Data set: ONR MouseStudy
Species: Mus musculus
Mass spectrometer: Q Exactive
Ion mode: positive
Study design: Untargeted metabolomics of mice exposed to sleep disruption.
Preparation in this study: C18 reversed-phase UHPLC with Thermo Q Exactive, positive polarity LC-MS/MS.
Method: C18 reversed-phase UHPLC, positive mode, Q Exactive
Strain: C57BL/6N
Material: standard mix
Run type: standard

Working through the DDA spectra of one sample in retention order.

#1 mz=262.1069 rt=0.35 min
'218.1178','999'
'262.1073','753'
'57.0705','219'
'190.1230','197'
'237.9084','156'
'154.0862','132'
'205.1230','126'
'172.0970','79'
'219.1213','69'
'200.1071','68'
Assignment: Likely formula C14H15NO4 ([M+H]+, ion C14H16NO4+).
Structure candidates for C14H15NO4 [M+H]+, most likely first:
  C=C1CCn2c1cc1c(c2=O)COC(=O)C1(O)CC: 0.49
  CCC1(C)C(=O)OCc2c1cc1n(c2=O)CCC1=O: 0.06
  not listed: 0.45

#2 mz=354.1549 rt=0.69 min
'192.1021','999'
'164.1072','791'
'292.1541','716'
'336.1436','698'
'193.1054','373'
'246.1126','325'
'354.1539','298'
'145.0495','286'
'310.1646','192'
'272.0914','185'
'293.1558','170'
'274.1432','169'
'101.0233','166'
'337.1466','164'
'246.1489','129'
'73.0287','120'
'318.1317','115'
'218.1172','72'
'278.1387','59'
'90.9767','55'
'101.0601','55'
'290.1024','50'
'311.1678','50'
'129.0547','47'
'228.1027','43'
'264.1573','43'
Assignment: Likely formula C17H23NO7 ([M+H]+, ion C17H24NO7+).

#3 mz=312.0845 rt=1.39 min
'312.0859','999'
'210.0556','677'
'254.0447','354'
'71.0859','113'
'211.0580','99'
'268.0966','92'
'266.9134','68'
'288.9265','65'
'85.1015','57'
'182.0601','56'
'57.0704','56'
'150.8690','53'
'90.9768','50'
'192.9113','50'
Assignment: Ion formula C15H15NNaO5+; adduct and structure open. This ion alone may not settle the call.
